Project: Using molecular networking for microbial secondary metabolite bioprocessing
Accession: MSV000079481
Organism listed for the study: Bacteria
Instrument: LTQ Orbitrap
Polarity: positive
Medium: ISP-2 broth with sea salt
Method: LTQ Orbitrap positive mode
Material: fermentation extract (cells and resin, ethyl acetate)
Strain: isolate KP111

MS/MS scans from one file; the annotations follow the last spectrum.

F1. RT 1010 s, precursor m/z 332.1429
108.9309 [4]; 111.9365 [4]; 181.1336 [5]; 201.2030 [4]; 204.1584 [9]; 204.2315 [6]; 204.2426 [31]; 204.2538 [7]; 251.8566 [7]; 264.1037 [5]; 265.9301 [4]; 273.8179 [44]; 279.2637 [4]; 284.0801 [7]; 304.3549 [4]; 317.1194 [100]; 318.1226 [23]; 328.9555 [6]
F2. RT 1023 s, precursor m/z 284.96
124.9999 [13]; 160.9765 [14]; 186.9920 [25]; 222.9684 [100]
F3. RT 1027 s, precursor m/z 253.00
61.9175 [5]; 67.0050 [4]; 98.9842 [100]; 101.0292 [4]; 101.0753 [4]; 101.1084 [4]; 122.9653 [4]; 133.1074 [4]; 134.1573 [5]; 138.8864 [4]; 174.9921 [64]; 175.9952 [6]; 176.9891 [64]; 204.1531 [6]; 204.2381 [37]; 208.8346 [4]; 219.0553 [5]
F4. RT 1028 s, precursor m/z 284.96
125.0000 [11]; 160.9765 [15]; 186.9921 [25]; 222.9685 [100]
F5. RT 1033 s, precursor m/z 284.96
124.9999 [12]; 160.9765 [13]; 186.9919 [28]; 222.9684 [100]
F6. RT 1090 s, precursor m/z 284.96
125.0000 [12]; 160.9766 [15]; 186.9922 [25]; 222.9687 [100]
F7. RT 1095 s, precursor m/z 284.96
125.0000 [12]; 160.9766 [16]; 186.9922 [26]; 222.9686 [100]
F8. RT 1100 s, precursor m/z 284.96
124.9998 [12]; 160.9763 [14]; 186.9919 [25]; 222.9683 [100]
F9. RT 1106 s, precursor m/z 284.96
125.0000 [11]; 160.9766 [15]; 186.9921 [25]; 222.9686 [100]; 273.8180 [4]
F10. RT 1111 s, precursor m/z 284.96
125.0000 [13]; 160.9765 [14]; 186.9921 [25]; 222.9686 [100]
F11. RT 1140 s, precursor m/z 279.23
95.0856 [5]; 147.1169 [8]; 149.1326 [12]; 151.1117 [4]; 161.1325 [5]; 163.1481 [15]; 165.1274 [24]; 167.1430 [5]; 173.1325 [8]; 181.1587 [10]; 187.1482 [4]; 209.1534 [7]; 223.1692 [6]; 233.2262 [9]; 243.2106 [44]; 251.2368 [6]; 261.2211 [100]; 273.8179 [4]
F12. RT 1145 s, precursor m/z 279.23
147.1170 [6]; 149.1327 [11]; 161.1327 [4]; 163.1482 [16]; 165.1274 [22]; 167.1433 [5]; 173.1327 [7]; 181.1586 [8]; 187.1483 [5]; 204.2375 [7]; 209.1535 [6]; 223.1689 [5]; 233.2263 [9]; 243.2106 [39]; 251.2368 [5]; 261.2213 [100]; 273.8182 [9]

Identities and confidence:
F1 (332.1429): No confident match or formula.
F2 (284.9600): Neutral formula C6H12Cl3O4P ([M+H]+); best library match Tris(2-chloroethyl) phosphate, SMILES O(CCCl)P(=O)(OCCCl)OCCCl. Class: Organic acids and derivatives / Organic phosphoric acids and derivatives.
F3 (253.0000): Unknown.
F4 (284.9600): Neutral formula C6H12Cl3O4P ([M+H]+); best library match Tris(2-chloroethyl) phosphate, SMILES O=P(OCCCl)(OCCCl)OCCCl. No standard was run, so an isomer is possible.
F5 (284.9600): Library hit: Tris(2-chloroethyl) phosphate; C6H12Cl3O4P; [M+H]+; O=P(OCCCl)(OCCCl)OCCCl.
F6 (284.9600): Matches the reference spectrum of Tris(2-chloroethyl) phosphate. Formula C6H12Cl3O4P, ion [M+H]+, structure O=P(OCCCl)(OCCCl)OCCCl. Class: Organic phosphoric acids and derivatives.
F7 (284.9600): [M+H]+ of Tris(2-chloroethyl) phosphate (C6H12Cl3O4P); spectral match. O=P(OCCCl)(OCCCl)OCCCl Regioisomers cannot be ruled out by MS2. Class: Organic phosphoric acids and derivatives.
F8 (284.9600): Tris(2-chloroethyl) phosphate, C6H12Cl3O4P, [M+H]+, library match (level 2). SMILES O(CCCl)P(=O)(OCCCl)OCCCl
F9 (284.9600): Tris(2-chloroethyl) phosphate, C6H12Cl3O4P, [M+H]+, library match (level 2). SMILES O=P(OCCCl)(OCCCl)OCCCl. (Organic acids and derivatives / Organic phosphoric acids and derivatives)
F10 (284.9600): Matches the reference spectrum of Tris(2-chloroethyl) phosphate. Formula C6H12Cl3O4P, ion [M+H]+, structure O=P(OCCCl)(OCCCl)OCCCl.
F11 (279.2300): Level 3: C18H30O2 | [M+H]+ | FA 18:3 or isomer. Compound class: fatty acid.
Peaks:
  95.0856 C7H11+ (loss of C11H20O2)
  147.1169 C11H15+ (loss of C7H16O2)
  149.1326 C11H17+ (loss of C7H14O2)
  151.1117 C10H15O+ (loss of C8H16O)
  161.1325 C12H17+ (loss of C6H14O2)
  163.1481 C12H19+ (loss of C6H12O2)
  165.1274 C11H17O+ (loss of C7H14O)
  209.1534 C13H21O2+ (loss of C5H10)
  223.1692 C14H23O2+ (loss of C4H8)
  243.2106 C18H27+ (loss of 2 H2O)
  261.2211 C18H29O+ (loss of H2O)
F12 (279.2300): [M+H]+ of C18H30O2. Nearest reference: FA 18:3; the fit is partial. The chain is known only by its carbons and double bonds. Class: fatty acid.
Peaks:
  147.1170 C11H15+ (loss of C7H16O2)
  149.1327 C11H17+ (loss of C7H14O2)
  161.1327 C12H17+ (loss of C6H14O2)
  163.1482 C12H19+ (loss of C6H12O2)
  165.1274 C11H17O+ (loss of C7H14O)
  209.1535 C13H21O2+ (loss of C5H10)
  223.1689 C14H23O2+ (loss of C4H8)
  243.2106 C18H27+ (loss of 2 H2O)
  261.2213 C18H29O+ (loss of H2O)
